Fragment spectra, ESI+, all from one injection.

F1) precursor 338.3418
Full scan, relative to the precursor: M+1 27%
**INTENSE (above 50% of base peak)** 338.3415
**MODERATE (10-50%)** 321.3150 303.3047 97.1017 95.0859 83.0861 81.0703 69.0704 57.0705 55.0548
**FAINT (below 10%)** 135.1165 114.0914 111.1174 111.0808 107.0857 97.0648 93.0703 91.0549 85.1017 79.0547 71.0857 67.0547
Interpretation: Composition C22H44NO+; not identified further. Estimated probability 1.00. Eluted at 23 s. CE 57.
Assigned peaks: m/z 55.0548 C4H7+; m/z 57.0705 C4H9+; m/z 67.0547 C5H7+; m/z 69.0704 C5H9+; m/z 71.0857 C5H11+; m/z 79.0547 C6H7+; m/z 81.0703 C6H9+; m/z 83.0861 C6H11+; m/z 85.1017 C6H13+; m/z 91.0549 C7H7+; m/z 93.0703 C7H9+; m/z 95.0859 C7H11+; m/z 97.0648 C6H9O+; m/z 97.1017 C7H13+; m/z 107.0857 C8H11+; m/z 111.0808 C7H11O+; m/z 111.1174 C8H15+; m/z 114.0914 C6H12NO+; m/z 135.1165 C10H15+; m/z 303.3047 C22H39+ loss of H2O + NH3; m/z 338.3415 C22H44NO+ precursor

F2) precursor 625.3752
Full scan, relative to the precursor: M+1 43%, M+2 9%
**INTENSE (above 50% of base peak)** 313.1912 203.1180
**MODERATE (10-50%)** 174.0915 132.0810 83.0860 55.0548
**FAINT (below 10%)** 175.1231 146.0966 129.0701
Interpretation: [2M+H]+ of C19H24N2O2: praziquantel, O=C(C1CCCCC1)N1CC(=O)N2CCc3ccccc3C2C1. Likely class: Tetrahydroisoquinolines. This ion alone may not settle the call. Estimated probability 0.90. Eluted at 25 s. CE 57.
Assigned peaks: m/z 55.0548 C4H7+; m/z 83.0860 C6H11+; m/z 129.0701 C10H9+; m/z 132.0810 C9H10N+; m/z 146.0966 C10H12N+; m/z 174.0915 C11H12NO+; m/z 175.1231 C11H15N2+; m/z 203.1180 C12H15N2O+; m/z 313.1912 C19H25N2O2+

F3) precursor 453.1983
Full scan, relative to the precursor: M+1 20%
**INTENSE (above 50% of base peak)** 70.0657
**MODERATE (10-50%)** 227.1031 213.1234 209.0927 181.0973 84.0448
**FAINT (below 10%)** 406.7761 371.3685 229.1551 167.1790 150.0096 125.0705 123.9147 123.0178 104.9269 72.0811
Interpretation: Composition C20H29N4O8+; not identified further. Estimated probability 0.97. Eluted at 65 s. CE 57.
Ranked candidates: Cyclo(Pro-Glu), O=C(O)CCC1NC(=O)C2CCCN2C1=O as [2M+H]+: 0.30; Cyclopetide 1, O=C(O)CCC1NC(=O)C2CCCN2C(=O)C(CCC(=O)O)NC(=O)C2CCCN2C1=O as [M+H]+: 0.07; O=C(O)CCC(NC(=O)C1CCCN1C(=O)C1CCCN1C(=O)C1CCC(=O)N1)C(=O)O as [M+H]+ (in silico): 0.06; something else: 0.57
Assigned peaks: m/z 70.0657 C4H8N+; m/z 72.0811 C4H10N+; m/z 84.0448 C4H6NO+; m/z 125.0705 C6H9N2O+; m/z 167.1790 C12H23+; m/z 181.0973 C9H13N2O2+; m/z 209.0927 C10H13N2O3+; m/z 213.1234 C10H17N2O3+; m/z 227.1031 C10H15N2O4+; m/z 229.1551 C11H21N2O3+

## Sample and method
Instrument: Thermo Q Exactive HF hybrid Orbitrap
Dose: 20 µM
Medium: Brain Heart Infusion
Treatment: Praziquantel
Run type: medium control
Material: bacterial growth medium
This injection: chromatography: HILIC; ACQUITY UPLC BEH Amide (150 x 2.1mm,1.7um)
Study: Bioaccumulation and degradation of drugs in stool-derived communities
